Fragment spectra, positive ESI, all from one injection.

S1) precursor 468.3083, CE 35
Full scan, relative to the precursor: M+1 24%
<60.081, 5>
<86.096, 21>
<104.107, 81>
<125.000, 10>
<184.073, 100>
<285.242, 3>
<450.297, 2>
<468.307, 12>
Level 3: LPC 14:0 | C22H46NO7P | [M+H]+. The spectrum gives chain length, not branching or attachment site. Observed at 9.8 min.
Peaks:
  468.307 C22H47NO7P+ precursor
  184.073 C5H15NO4P+
  125.000 C2H6O4P+
  104.107 C5H14NO+
  86.096 C5H12N+
  60.081 C3H10N+

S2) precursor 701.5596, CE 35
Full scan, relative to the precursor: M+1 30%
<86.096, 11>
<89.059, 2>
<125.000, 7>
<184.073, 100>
Lipid: SM 34:2;O2 (C39H77N2O6P, [M+H]+). Sum composition; the individual chains are not resolved. Observed at 10.3 min.
Peaks:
  184.073 C5H15NO4P+
  125.000 C2H6O4P+
  86.096 C5H12N+

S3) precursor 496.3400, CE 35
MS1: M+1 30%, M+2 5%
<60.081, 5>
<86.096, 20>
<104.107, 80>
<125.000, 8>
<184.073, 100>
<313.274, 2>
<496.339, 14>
Level 3: LPC 16:0 | C24H50NO7P | [M+H]+. Observed at 8.5 min.
Peaks:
  496.339 C24H51NO7P+ precursor
  184.073 C5H15NO4P+
  125.000 C2H6O4P+
  104.107 C5H14NO+
  86.096 C5H12N+
  60.081 C3H10N+

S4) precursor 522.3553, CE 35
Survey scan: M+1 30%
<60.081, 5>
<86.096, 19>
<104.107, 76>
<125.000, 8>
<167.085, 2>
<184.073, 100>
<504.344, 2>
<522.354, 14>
[M+H]+ of LPC 18:1, C26H52NO7P (rule-based lipid annotation). Observed at 8.8 min.
Peaks:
  522.354 C26H53NO7P+ precursor
  184.073 C5H15NO4P+
  125.000 C2H6O4P+
  104.107 C5H14NO+
  86.096 C5H12N+
  60.081 C3H10N+

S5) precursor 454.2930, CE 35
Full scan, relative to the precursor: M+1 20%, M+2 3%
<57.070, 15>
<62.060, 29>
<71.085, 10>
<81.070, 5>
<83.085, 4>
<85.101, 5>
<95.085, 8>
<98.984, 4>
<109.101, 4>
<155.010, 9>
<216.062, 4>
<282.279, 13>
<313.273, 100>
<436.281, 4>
Fragments are those of a lysophosphatidylethanolamine. Mass fits LPE 16:0, C21H44NO7P, as [M+H]+. Observed at 10.2 min.
Peaks:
  313.273 C19H37O3+
  282.279 C18H36NO+
  216.062 C5H15NO6P+
  155.010 C3H8O5P+
  109.101 C8H13+
  95.085 C7H11+
  85.101 C6H13+
  81.070 C6H9+
  71.085 C5H11+
  62.060 C2H8NO+
  57.070 C4H9+

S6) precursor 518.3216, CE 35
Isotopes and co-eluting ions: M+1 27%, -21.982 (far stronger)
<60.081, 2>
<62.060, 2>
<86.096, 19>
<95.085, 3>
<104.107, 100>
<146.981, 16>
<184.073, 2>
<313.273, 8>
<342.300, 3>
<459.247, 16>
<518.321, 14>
LPC 16:0, C24H50NO7P, [M+Na]+ (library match). Compound class: lysophosphatidylcholine. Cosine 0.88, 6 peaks. Observed at 8.6 min.
Peaks:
  518.321 C24H50NNaO7P+ precursor
  459.247 C21H41NaO7P+
  313.273 C19H37O3+
  146.981 C2H5NaO4P+
  104.107 C5H14NO+
  95.085 C7H11+
  86.096 C5H12N+

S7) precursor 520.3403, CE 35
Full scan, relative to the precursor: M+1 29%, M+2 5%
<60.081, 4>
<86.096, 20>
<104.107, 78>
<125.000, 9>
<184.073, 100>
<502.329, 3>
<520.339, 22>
Lipid: LPC 18:2 (C26H50NO7P, [M+H]+). Observed at 10.3 min.
Peaks:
  520.339 C26H51NO7P+ precursor
  184.073 C5H15NO4P+
  125.000 C2H6O4P+
  104.107 C5H14NO+
  86.096 C5H12N+
  60.081 C3H10N+

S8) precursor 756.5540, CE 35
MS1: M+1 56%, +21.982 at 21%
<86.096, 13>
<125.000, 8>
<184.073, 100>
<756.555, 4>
Level 3: PC 34:3 | C42H78NO8P | [M+H]+. Observed at 10.3 min.
Peaks:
  756.555 C42H79NO8P+ precursor
  184.073 C5H15NO4P+
  125.000 C2H6O4P+
  86.096 C5H12N+

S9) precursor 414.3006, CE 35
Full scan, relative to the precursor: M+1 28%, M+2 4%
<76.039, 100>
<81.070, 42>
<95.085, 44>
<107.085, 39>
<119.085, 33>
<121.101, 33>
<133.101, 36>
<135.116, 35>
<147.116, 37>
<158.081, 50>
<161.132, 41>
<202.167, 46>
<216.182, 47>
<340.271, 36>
The ion is C26H40NO3+. Likely class: Steroids and steroid derivatives. May be an in-source fragment. Confidence 0.97. Observed at 8.8 min.
Peaks:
  161.132 C12H17+
  158.081 C7H12NO3+
  147.116 C11H15+
  135.116 C10H15+
  133.101 C10H13+
  121.101 C9H13+
  119.085 C9H11+
  107.085 C8H11+
  95.085 C7H11+
  81.070 C6H9+
  76.039 C2H6NO2+

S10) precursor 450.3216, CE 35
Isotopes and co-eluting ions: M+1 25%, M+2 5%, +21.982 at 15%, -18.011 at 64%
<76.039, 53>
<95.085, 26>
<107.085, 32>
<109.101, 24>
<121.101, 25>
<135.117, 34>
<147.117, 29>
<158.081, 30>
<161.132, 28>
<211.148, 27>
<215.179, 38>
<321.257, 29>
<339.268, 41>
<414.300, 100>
[M+H]+ of C26H43NO5: Glycoursodeoxycholic acid, CC(CCC(=O)NCC(=O)O)C1CCC2C3C(O)CC4CC(O)CCC4(C)C3CCC12C, or an isomer much like it. Likely class: Steroids and steroid derivatives. Confidence 0.98. Observed at 8.9 min.
Peaks:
  414.300 C26H40NO3+
  339.268 C24H35O+
  321.257 C24H33+
  215.179 C16H23+
  211.148 C16H19+
  161.132 C12H17+
  158.081 C7H12NO3+
  147.117 C11H15+
  135.117 C10H15+
  121.101 C9H13+
  109.101 C8H13+
  107.085 C8H11+
  95.085 C7H11+
  76.039 C2H6NO2+
Structure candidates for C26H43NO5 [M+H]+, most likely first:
  Glycoursodeoxycholic acid, CC(CCC(=O)NCC(=O)O)C1CCC2C3C(O)CC4CC(O)CCC4(C)C3CCC12C, p=0.18
  glycodeoxycholic acid, CC(CCC(=O)NCC(=O)O)C1CCC2C3CCC4CC(O)CCC4(C)C3CC(O)C12C, p=0.10
  Glycohyodeoxycholic acid, CC(CCC(=O)NCC(=O)O)C1CCC2C3CC(O)C4CC(O)CCC4(C)C3CCC12C, p=0.05
  none of these, p=0.67

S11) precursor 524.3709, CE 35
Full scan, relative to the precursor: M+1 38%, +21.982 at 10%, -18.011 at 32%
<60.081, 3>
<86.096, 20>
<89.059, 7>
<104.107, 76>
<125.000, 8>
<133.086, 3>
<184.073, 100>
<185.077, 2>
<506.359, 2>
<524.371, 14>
Lipid: LPC 18:0 (C26H54NO7P, [M+H]+). Observed at 9.4 min.
Peaks:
  524.371 C26H55NO7P+ precursor
  184.073 C5H15NO4P+
  125.000 C2H6O4P+
  104.107 C5H14NO+
  86.096 C5H12N+

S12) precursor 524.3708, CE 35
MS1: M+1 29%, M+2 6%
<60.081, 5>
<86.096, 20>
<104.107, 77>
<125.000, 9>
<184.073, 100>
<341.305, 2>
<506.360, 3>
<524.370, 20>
LPC 18:0, C26H54NO7P, [M+H]+; lysophosphatidylcholine by its class-specific fragments. Observed at 10.4 min.
Peaks:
  524.370 C26H55NO7P+ precursor
  184.073 C5H15NO4P+
  125.000 C2H6O4P+
  104.107 C5H14NO+
  86.096 C5H12N+
  60.081 C3H10N+

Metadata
Organism or sample type: Homo sapiens
MS platform: Thermo Orbitrap Fusion Lumos Tribrid
Sample metadata: material: bone marrow serum; time: day 28 after CAR T infusion; clinical group: leukemia, short-term responder to CD19 CAR T therapy; method: reversed-phase positive; treatment: CD19 CAR T cell therapy; outcome: Short term responders
Dataset: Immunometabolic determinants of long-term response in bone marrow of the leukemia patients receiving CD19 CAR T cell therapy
